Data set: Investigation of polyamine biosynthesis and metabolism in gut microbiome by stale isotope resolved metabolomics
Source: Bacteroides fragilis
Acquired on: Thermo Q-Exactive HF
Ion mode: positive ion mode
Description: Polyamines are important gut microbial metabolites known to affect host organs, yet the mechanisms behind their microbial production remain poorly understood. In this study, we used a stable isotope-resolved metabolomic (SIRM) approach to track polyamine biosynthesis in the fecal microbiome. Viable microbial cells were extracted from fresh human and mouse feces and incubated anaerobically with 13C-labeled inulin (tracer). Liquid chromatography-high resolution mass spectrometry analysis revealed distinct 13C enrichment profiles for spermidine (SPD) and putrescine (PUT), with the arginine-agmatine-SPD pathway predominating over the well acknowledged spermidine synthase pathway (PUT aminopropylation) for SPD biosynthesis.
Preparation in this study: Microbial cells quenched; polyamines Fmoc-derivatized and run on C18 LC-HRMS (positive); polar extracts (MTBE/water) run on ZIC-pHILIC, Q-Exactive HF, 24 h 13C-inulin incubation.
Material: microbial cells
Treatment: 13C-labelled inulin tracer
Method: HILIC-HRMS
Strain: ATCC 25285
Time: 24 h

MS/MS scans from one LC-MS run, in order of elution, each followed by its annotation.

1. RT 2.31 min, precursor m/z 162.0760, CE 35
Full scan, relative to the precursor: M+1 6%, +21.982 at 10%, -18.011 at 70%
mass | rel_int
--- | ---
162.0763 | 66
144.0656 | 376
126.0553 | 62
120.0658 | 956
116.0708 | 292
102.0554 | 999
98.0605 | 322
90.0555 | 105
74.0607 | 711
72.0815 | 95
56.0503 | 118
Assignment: Likely formula C6H11NO4 ([M+H]+, ion C6H12NO4+). Likely class: Carboxylic acids and derivatives.
Assigned peaks: 162.0763 = C6H12NO4+ (precursor); 144.0656 = C6H10NO3+ (loss of H2O); 126.0553 = C6H8NO2+ (loss of 2 H2O); 120.0658 = C4H10NO3+ (loss of C2H2O); 116.0708 = C5H10NO2+ (loss of CH2O2); 102.0554 = C4H8NO2+ (loss of C2H4O2); 98.0605 = C5H8NO+ (loss of CH2O2 + H2O); 90.0555 = C3H8NO2+ (loss of C3H4O2); 74.0607 = C3H8NO+ (loss of C3H4O3); 72.0815 = C4H10N+ (loss of C2H2O4); 56.0503 = C3H6N+
Candidates for C6H11NO4 [M+H]+, with the chance of each: N-acetyl-threonine, CC(=O)NC(C(=O)O)C(C)O, p=0.17; not listed, p=0.83

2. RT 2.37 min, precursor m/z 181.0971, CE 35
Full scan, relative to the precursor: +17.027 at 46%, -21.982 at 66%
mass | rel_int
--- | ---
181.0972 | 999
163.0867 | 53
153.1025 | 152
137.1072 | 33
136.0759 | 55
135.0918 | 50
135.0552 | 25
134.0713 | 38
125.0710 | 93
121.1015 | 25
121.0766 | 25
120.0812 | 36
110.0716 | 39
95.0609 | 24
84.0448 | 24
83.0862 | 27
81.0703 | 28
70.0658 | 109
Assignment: Composition C9H13N2O2+; not identified further. Likely class: Carboxylic acids and derivatives.
Assigned peaks: 181.0972 = C9H13N2O2+ (precursor); 163.0867 = C9H11N2O+ (loss of H2O); 153.1025 = C8H13N2O+ (loss of CO); 137.1072 = C8H13N2+ (loss of CO2); 136.0759 = C8H10NO+ (loss of CH3NO); 135.0918 = C8H11N2+ (loss of CH2O2); 135.0552 = C7H7N2O+ (loss of C2H6O); 125.0710 = C6H9N2O+ (loss of C3H4O); 121.0766 = C7H9N2+ (loss of C2H4O2); 120.0812 = C8H10N+ (loss of CH3NO2); 95.0609 = C5H7N2+ (loss of C4H6O2); 84.0448 = C4H6NO+ (loss of C5H7NO); 83.0862 = C6H11+ (loss of C3H2N2O2); 81.0703 = C6H9+; 70.0658 = C4H8N+

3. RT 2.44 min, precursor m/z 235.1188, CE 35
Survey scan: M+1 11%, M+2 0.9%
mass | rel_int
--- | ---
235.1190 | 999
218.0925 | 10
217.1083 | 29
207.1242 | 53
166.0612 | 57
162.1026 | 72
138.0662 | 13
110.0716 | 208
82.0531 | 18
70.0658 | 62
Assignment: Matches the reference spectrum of Cyclo(his-pro). Formula C11H14N4O2, ion [M+H]+, structure O=C1NC(Cc2cnc[nH]2)C(=O)N2CCCC12. Belongs to Organic acids and derivatives > Carboxylic acids and derivatives.
Assigned peaks: 235.1190 = C11H15N4O2+ (precursor); 217.1083 = C11H13N4O+ (loss of H2O); 207.1242 = C10H15N4O+ (loss of CO); 166.0612 = C7H8N3O2+ (loss of C4H7N); 162.1026 = C9H12N3+ (loss of C2H3NO2); 138.0662 = C6H8N3O+ (loss of C5H7NO); 110.0716 = C5H8N3+; 70.0658 = C4H8N+

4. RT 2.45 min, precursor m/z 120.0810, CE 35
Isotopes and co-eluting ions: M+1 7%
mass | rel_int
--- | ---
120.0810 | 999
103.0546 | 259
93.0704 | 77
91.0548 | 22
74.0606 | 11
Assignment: Composition C8H10N+; not identified further. Possibly formed in the source.
Assigned peaks: 120.0810 = C8H10N+ (precursor); 103.0546 = C8H7+ (loss of NH3); 93.0704 = C7H9+ (loss of HCN); 91.0548 = C7H7+ (loss of CH3N)

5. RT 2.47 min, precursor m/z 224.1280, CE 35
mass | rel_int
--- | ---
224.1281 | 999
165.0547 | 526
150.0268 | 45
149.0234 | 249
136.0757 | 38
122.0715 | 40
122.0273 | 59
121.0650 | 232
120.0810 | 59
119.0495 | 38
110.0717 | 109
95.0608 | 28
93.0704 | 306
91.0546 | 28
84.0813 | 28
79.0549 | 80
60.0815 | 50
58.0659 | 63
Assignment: Composition C12H18NO3+; not identified further.
Assigned peaks: 224.1281 = C12H18NO3+ (precursor); 165.0547 = C9H9O3+ (loss of C3H9N); 136.0757 = C8H10NO+ (loss of C4H8O2); 121.0650 = C8H9O+; 120.0810 = C8H10N+; 119.0495 = C8H7O+; 93.0704 = C7H9+; 91.0546 = C7H7+; 84.0813 = C5H10N+; 79.0549 = C6H7+; 60.0815 = C3H10N+; 58.0659 = C3H8N+

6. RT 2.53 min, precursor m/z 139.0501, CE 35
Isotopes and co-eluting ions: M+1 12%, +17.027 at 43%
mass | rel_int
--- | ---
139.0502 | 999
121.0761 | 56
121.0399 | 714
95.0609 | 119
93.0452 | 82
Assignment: [M+H]+ of Urocanic acid (C6H6N2O2); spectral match. O=C(O)C=Cc1cnc[nH]1. (Organoheterocyclic compounds / Azoles).
Assigned peaks: 139.0502 = C6H7N2O2+ (precursor); 121.0399 = C6H5N2O+ (loss of H2O); 95.0609 = C5H7N2+ (loss of CO2); 93.0452 = C5H5N2+ (loss of CH2O2)

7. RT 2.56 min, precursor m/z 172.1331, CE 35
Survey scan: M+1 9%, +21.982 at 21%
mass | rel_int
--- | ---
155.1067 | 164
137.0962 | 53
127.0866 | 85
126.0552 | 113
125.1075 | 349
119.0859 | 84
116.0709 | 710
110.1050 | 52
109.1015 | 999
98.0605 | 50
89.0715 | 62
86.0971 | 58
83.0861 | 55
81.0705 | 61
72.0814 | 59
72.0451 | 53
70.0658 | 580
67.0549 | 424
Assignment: Composition C9H18NO2+; not identified further.
Assigned peaks: 155.1067 = C9H15O2+ (loss of NH3); 137.0962 = C9H13O+ (loss of H2O + NH3); 119.0859 = C9H11+ (loss of 2 H2O + NH3); 116.0709 = C5H10NO2+ (loss of C4H8); 109.1015 = C8H13+ (loss of CH5NO2); 98.0605 = C5H8NO+ (loss of C4H10O); 86.0971 = C5H12N+ (loss of C4H6O2); 83.0861 = C6H11+ (loss of C3H7NO2); 81.0705 = C6H9+ (loss of C3H9NO2); 72.0814 = C4H10N+; 72.0451 = C3H6NO+; 70.0658 = C4H8N+; 67.0549 = C5H7+

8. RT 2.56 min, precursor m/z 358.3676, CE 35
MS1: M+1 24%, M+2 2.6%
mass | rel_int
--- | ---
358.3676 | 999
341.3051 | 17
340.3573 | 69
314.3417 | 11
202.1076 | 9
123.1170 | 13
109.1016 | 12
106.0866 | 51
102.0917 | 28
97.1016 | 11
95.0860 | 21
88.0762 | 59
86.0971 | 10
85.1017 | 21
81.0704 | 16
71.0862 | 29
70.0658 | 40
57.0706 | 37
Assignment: Composition C22H48NO2+; not identified further.
Assigned peaks: 358.3676 = C22H48NO2+ (precursor); 340.3573 = C22H46NO+ (loss of H2O); 314.3417 = C20H44NO+ (loss of C2H4O); 123.1170 = C9H15+; 109.1016 = C8H13+; 97.1016 = C7H13+; 95.0860 = C7H11+; 85.1017 = C6H13+; 81.0704 = C6H9+; 71.0862 = C5H11+; 57.0706 = C4H9+

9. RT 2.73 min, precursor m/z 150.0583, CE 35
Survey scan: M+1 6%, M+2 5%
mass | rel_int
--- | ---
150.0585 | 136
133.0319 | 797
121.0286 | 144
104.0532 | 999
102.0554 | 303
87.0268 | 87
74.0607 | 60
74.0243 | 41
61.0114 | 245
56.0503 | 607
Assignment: Neutral formula C5H11NO2S ([M+H]+); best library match Methionine, SMILES OC(=O)C(N)CCSC. (Organic acids and derivatives / Carboxylic acids and derivatives).
Assigned peaks: 150.0585 = C5H12NO2S+ (precursor); 133.0319 = C5H9O2S+ (loss of NH3); 104.0532 = C4H10NS+ (loss of CH2O2); 102.0554 = C4H8NO2+ (loss of CH4S); 87.0268 = C4H7S+ (loss of CH5NO2); 74.0607 = C3H8NO+ (loss of C2H4OS); 74.0243 = C2H4NO2+ (loss of C3H8S); 61.0114 = C2H5S+ (loss of C3H7NO2); 56.0503 = C3H6N+ (loss of C2H6O2S)

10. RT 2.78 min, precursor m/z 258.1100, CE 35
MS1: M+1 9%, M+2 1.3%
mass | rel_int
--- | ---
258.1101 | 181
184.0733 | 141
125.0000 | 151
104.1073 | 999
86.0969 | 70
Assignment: Glycero-3-phosphocholine, C8H20NO6P, [M+H]+, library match (level 2). SMILES C[N+](C)(C)CCOP(=O)([O-])OCC(O)CO. (Lipids and lipid-like molecules / Glycerophospholipids).
Assigned peaks: 258.1101 = C8H21NO6P+ (precursor); 184.0733 = C5H15NO4P+ (loss of C3H6O2); 125.0000 = C2H6O4P+; 104.1073 = C5H14NO+; 86.0969 = C5H12N+

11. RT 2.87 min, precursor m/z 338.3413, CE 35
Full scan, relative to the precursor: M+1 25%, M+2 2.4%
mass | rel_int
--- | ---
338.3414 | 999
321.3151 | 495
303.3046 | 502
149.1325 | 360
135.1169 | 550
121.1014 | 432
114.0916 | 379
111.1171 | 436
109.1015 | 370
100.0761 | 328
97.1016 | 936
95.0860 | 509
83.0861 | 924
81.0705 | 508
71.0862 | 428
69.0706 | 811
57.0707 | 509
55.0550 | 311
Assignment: Lipid FA 22:1 amide (C22H43NO, [M+H]+), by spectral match. Class: fatty acid amide.
Assigned peaks: 338.3414 = C22H44NO+ (precursor); 321.3151 = C22H41O+ (loss of NH3); 303.3046 = C22H39+ (loss of H2O + NH3); 149.1325 = C11H17+; 135.1169 = C10H15+; 121.1014 = C9H13+; 114.0916 = C6H12NO+; 111.1171 = C8H15+; 109.1015 = C8H13+; 100.0761 = C5H10NO+; 97.1016 = C7H13+; 95.0860 = C7H11+; 83.0861 = C6H11+; 81.0705 = C6H9+; 71.0862 = C5H11+; 69.0706 = C5H9+; 57.0707 = C4H9+; 55.0550 = C4H7+

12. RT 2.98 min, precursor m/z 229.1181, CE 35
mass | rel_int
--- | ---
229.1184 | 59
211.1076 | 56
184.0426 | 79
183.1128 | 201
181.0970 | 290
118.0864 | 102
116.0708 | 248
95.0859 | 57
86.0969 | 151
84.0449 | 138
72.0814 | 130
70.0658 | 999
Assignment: Likely formula C10H16N2O4 ([M+H]+, ion C10H17N2O4+). Likely class: Carboxylic acids and derivatives.
Assigned peaks: 229.1184 = C10H17N2O4+ (precursor); 211.1076 = C10H15N2O3+ (loss of H2O); 183.1128 = C9H15N2O2+ (loss of CH2O2); 181.0970 = C9H13N2O2+ (loss of CH4O2); 118.0864 = C5H12NO2+; 116.0708 = C5H10NO2+; 95.0859 = C7H11+; 86.0969 = C5H12N+; 84.0449 = C4H6NO+; 72.0814 = C4H10N+; 70.0658 = C4H8N+

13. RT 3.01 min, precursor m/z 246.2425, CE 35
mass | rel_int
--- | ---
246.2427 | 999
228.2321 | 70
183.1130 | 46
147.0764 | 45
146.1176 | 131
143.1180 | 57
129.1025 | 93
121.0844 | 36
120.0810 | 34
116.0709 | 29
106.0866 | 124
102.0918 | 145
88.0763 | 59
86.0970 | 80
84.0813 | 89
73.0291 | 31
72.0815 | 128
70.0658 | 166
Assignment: Composition C14H32NO2+; not identified further.
Assigned peaks: 246.2427 = C14H32NO2+ (precursor); 228.2321 = C14H30NO+ (loss of H2O); 73.0291 = C3H5O2+

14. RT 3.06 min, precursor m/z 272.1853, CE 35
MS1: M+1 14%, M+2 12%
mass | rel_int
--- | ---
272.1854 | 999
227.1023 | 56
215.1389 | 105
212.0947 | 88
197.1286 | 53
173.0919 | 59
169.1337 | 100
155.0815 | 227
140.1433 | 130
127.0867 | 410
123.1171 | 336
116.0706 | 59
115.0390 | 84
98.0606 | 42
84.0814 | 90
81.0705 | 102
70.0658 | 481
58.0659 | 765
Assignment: Likely formula C14H25NO4 ([M+H]+, ion C14H26NO4+).
Assigned peaks: 272.1854 = C14H26NO4+ (precursor); 140.1433 = C9H18N+; 123.1171 = C9H15+; 116.0706 = C5H10NO2+; 115.0390 = C5H7O3+; 98.0606 = C5H8NO+; 84.0814 = C5H10N+; 81.0705 = C6H9+; 70.0658 = C4H8N+; 58.0659 = C3H8N+
Candidates for C14H25NO4 [M+H]+, with the chance of each: CC1(C)CC(OC(=O)CCCC(=O)O)CC(C)(C)N1, p=0.41; COC(=O)CCC(=O)OC1CC(C)(C)NC(C)(C)C1, p=0.22; CC(CC(=O)OC1CC(C)(C)NC(C)(C)C1)C(=O)O, p=0.06; not listed, p=0.31

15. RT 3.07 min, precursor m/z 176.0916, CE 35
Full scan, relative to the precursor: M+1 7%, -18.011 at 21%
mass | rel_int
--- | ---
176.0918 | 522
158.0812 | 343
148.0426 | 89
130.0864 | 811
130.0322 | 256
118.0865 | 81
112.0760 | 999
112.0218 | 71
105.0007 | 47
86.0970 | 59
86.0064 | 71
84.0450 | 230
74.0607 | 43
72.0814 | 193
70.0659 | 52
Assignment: Composition C7H14NO4+; not identified further. Likely class: Carboxylic acids and derivatives.
Assigned peaks: 176.0918 = C7H14NO4+ (precursor); 158.0812 = C7H12NO3+ (loss of H2O); 130.0864 = C6H12NO2+ (loss of CH2O2); 118.0865 = C5H12NO2+ (loss of C2H2O2); 112.0760 = C6H10NO+ (loss of CH2O2 + H2O); 86.0970 = C5H12N+ (loss of C2H2O4); 84.0450 = C4H6NO+ (loss of C3H8O3); 74.0607 = C3H8NO+; 72.0814 = C4H10N+; 70.0659 = C4H8N+

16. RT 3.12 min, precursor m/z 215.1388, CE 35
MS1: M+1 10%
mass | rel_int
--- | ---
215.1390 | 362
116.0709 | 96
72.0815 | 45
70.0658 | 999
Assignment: [M+H]+ of H-Pro-Val-OH (C10H18N2O3); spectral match. C(=O)(NC(C(=O)O)C(C)C)C1CCCN1. Belongs to Carboxylic acids and derivatives.
Assigned peaks: 215.1390 = C10H19N2O3+ (precursor); 116.0709 = C5H10NO2+ (piece *NC(C(=O)O)C(C)C); 72.0815 = C4H10N+ valine immonium; 70.0658 = C4H8N+ pyrrolinium (proline/pyrrolidine immonium)

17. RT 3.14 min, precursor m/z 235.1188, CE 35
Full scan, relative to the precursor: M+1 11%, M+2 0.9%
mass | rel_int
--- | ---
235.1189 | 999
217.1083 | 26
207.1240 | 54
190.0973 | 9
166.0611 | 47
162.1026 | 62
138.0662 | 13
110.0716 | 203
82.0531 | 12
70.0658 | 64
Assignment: Neutral formula C11H14N4O2 ([M+H]+); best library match Cyclo(his-pro), SMILES O=C1NC(Cc2cnc[nH]2)C(=O)N2CCCC12. (Carboxylic acids and derivatives).
Assigned peaks: 235.1189 = C11H15N4O2+ (precursor); 217.1083 = C11H13N4O+ (loss of H2O); 207.1240 = C10H15N4O+ (loss of CO); 190.0973 = C10H12N3O+ (loss of CH3NO); 166.0611 = C7H8N3O2+ (loss of C4H7N); 162.1026 = C9H12N3+ (loss of C2H3NO2); 138.0662 = C6H8N3O+ (loss of C5H7NO); 110.0716 = C5H8N3+; 70.0658 = C4H8N+

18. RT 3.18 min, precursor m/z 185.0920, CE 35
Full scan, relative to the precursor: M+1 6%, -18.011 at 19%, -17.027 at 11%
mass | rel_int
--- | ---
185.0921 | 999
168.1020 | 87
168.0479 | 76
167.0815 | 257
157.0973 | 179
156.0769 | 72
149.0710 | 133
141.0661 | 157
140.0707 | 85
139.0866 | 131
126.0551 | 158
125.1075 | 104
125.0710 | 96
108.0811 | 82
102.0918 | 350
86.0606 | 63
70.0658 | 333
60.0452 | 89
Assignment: Composition C8H13N2O3+; not identified further.
Assigned peaks: 185.0921 = C8H13N2O3+ (precursor); 167.0815 = C8H11N2O2+ (loss of H2O); 157.0973 = C7H13N2O2+ (loss of CO); 149.0710 = C8H9N2O+ (loss of 2 H2O); 141.0661 = C6H9N2O2+ (loss of C2H4O); 140.0707 = C7H10NO2+ (loss of CH3NO); 139.0866 = C7H11N2O+ (loss of CH2O2); 126.0551 = C6H8NO2+ (loss of C2H5NO); 125.0710 = C6H9N2O+ (loss of C2H4O2); 108.0811 = C7H10N+ (loss of CH3NO3); 102.0918 = C5H12NO+ (loss of C3HNO2); 86.0606 = C4H8NO+ (loss of C4H5NO2); 70.0658 = C4H8N+; 60.0452 = C2H6NO+

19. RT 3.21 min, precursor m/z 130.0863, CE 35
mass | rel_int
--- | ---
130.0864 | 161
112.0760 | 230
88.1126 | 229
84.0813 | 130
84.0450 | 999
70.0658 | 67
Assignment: Composition C6H12NO2+; not identified further.
Assigned peaks: 130.0864 = C6H12NO2+ (precursor); 112.0760 = C6H10NO+ (loss of H2O); 84.0813 = C5H10N+ (loss of CH2O2); 84.0450 = C4H6NO+ (loss of C2H6O); 70.0658 = C4H8N+ (loss of C2H4O2)
Candidates for C6H11NO2 [M+H]+, with the chance of each: vigabatrin, C=CC(N)CCC(=O)O, p=0.16; 5-hydroxy-3-iminohexan-2-one, CC(=O)C(=N)CC(C)O, p=0.05; not listed, p=0.79

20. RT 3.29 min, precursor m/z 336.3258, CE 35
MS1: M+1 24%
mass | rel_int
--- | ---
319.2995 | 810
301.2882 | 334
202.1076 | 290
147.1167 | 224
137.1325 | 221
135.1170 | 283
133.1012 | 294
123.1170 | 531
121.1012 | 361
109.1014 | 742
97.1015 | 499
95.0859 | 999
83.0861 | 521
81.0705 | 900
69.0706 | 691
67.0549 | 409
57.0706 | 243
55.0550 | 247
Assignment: Likely formula C22H41NO ([M+H]+, ion C22H42NO+).
Assigned peaks: 319.2995 = C22H39O+ (loss of NH3); 147.1167 = C11H15+; 137.1325 = C10H17+; 135.1170 = C10H15+; 133.1012 = C10H13+; 123.1170 = C9H15+; 121.1012 = C9H13+; 109.1014 = C8H13+; 97.1015 = C7H13+; 95.0859 = C7H11+; 83.0861 = C6H11+; 81.0705 = C6H9+; 69.0706 = C5H9+; 67.0549 = C5H7+; 57.0706 = C4H9+; 55.0550 = C4H7+

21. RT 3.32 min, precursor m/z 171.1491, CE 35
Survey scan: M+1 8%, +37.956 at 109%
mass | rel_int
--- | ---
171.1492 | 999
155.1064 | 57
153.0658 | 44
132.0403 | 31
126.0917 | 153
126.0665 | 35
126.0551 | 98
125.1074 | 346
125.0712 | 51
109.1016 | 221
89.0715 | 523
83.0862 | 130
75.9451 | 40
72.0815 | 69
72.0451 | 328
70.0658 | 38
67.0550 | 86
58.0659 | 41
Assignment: Composition C9H19N2O+; not identified further.
Assigned peaks: 171.1492 = C9H19N2O+ (precursor); 126.0917 = C7H12NO+ (loss of C2H7N); 125.1074 = C7H13N2+ (loss of C2H6O); 109.1016 = C8H13+ (loss of CH6N2O); 89.0715 = C3H9N2O+ (loss of C6H10); 83.0862 = C6H11+ (loss of C3H8N2O); 72.0815 = C4H10N+ (loss of C5H9NO); 72.0451 = C3H6NO+ (loss of C6H13N); 70.0658 = C4H8N+; 67.0550 = C5H7+; 58.0659 = C3H8N+
Candidates for C9H18N2O [M+H]+, with the chance of each: 3-Cyclohexyl-1,1-dimethylurea, CN(C)C(=O)NC1CCCCC1, p=0.11; not listed, p=0.89

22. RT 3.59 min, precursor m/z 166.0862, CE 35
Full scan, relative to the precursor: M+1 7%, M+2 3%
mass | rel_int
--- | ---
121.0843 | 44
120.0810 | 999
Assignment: [M+H]+ of C9H11NO2: Phenylalanine, NC(Cc1ccccc1)C(=O)O. Likely class: Carboxylic acids and derivatives.
Assigned peaks: 120.0810 = C8H10N+ phenylalanine immonium
Candidates for C9H11NO2 [M+H]+, with the chance of each: Phenylalanine, NC(Cc1ccccc1)C(=O)O, p=0.93; not listed, p=0.07

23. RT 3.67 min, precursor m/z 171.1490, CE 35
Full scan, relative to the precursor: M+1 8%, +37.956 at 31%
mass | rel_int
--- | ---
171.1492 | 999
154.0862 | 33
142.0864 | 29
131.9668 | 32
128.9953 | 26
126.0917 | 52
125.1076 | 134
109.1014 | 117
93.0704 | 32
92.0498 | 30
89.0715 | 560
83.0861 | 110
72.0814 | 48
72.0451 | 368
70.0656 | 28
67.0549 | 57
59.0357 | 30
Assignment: Likely formula C9H18N2O ([M+H]+, ion C9H19N2O+).
Assigned peaks: 171.1492 = C9H19N2O+ (precursor); 126.0917 = C7H12NO+ (loss of C2H7N); 125.1076 = C7H13N2+ (loss of C2H6O); 109.1014 = C8H13+ (loss of CH6N2O); 93.0704 = C7H9+ (loss of C2H10N2O); 92.0498 = C6H6N+ (loss of C3H13NO); 89.0715 = C3H9N2O+ (loss of C6H10); 83.0861 = C6H11+ (loss of C3H8N2O); 72.0814 = C4H10N+ (loss of C5H9NO); 72.0451 = C3H6NO+ (loss of C6H13N); 70.0656 = C4H8N+; 67.0549 = C5H7+
Candidates for C9H18N2O [M+H]+, with the chance of each: 3-Cyclohexyl-1,1-dimethylurea, CN(C)C(=O)NC1CCCCC1, p=0.35; not listed, p=0.65

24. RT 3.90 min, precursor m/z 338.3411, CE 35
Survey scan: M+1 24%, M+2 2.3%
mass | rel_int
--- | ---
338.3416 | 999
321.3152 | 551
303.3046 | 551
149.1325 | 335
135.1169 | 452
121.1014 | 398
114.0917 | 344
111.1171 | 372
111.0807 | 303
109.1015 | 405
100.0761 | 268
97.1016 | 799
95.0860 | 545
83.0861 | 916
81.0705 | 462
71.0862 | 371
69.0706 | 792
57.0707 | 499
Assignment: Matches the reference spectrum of FA 22:1 amide: C22H43NO, ion [M+H]+. Double-bond position and branching are not determined. Compound class: fatty acid amide.
Assigned peaks: 338.3416 = C22H44NO+ (precursor); 321.3152 = C22H41O+ (loss of NH3); 303.3046 = C22H39+ (loss of H2O + NH3); 149.1325 = C11H17+; 135.1169 = C10H15+; 121.1014 = C9H13+; 114.0917 = C6H12NO+; 111.1171 = C8H15+; 111.0807 = C7H11O+; 109.1015 = C8H13+; 100.0761 = C5H10NO+; 97.1016 = C7H13+; 95.0860 = C7H11+; 83.0861 = C6H11+; 81.0705 = C6H9+; 71.0862 = C5H11+; 69.0706 = C5H9+; 57.0707 = C4H9+

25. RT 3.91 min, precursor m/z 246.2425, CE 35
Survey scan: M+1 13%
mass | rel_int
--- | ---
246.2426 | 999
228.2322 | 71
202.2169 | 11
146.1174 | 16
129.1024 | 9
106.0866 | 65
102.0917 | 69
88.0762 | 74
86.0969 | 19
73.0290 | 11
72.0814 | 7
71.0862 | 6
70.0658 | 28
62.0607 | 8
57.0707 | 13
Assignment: Composition C14H32NO2+; not identified further.
Assigned peaks: 246.2426 = C14H32NO2+ (precursor); 228.2322 = C14H30NO+ (loss of H2O); 202.2169 = C12H28NO+ (loss of C2H4O); 73.0290 = C3H5O2+; 71.0862 = C5H11+; 57.0707 = C4H9+

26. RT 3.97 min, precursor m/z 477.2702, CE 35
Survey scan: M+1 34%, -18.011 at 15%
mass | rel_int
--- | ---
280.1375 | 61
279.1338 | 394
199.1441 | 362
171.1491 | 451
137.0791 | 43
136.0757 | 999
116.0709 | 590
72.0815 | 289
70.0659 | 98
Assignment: Likely formula C24H36N4O6 ([M+H]+, ion C24H37N4O6+).
Assigned peaks: 279.1338 = C14H19N2O4+; 199.1441 = C10H19N2O2+; 171.1491 = C9H19N2O+; 136.0757 = C8H10NO+; 116.0709 = C5H10NO2+; 72.0815 = C4H10N+; 70.0659 = C4H8N+
Candidates for C24H36N4O6 [M+H]+, with the chance of each: CC(C)C(N)C(=O)NC(C(=O)NC(Cc1ccc(O)cc1)C(=O)N1CCCC1C(=O)O)C(C)C (in silico), p=0.22; not listed, p=0.78

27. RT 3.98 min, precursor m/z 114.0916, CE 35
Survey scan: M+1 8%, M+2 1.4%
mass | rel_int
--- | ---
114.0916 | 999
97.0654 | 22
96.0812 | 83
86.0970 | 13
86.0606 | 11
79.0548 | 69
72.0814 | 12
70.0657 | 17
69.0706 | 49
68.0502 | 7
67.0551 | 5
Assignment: Composition C6H12NO+; not identified further.
Assigned peaks: 114.0916 = C6H12NO+ (precursor); 97.0654 = C6H9O+ (loss of NH3); 96.0812 = C6H10N+ (loss of H2O); 86.0970 = C5H12N+ (loss of CO); 86.0606 = C4H8NO+ (loss of C2H4); 79.0548 = C6H7+ (loss of H2O + NH3); 72.0814 = C4H10N+ (loss of C2H2O); 70.0657 = C4H8N+ (loss of C2H4O); 69.0706 = C5H9+ (loss of CH3NO); 68.0502 = C4H6N+ (loss of C2H6O); 67.0551 = C5H7+ (loss of CH5NO)

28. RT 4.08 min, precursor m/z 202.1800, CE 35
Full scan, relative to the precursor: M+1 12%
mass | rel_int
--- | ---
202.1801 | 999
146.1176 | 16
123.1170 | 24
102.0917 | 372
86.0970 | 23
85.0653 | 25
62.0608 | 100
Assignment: Level 2: 4-Hydroxy-1-(2-hydroxyethyl)-2,2,6,6-tetramethylpiperidine | C11H23NO2 | [M+H]+ | CC1(C)CC(O)CC(C)(C)N1CCO.
Assigned peaks: 202.1801 = C11H24NO2+ (precursor); 146.1176 = C7H16NO2+ (loss of C4H8); 123.1170 = C9H15+ (loss of C2H9NO2); 102.0917 = C5H12NO+; 85.0653 = C5H9O+; 62.0608 = C2H8NO+

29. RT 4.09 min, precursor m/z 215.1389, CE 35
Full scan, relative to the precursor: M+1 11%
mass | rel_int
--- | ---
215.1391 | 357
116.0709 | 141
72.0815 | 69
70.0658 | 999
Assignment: C10H18N2O3, seen as [M+H]+. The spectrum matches H-Pro-Val-OH, CC(C)C(NC(=O)C1CCCN1)C(=O)O (MSI level 2). Class: Organic acids and derivatives > Carboxylic acids and derivatives.
Assigned peaks: 215.1391 = C10H19N2O3+ (precursor); 116.0709 = C5H10NO2+ (piece *NC(C(=O)O)C(C)C); 72.0815 = C4H10N+ valine immonium; 70.0658 = C4H8N+ pyrrolinium (proline/pyrrolidine immonium)
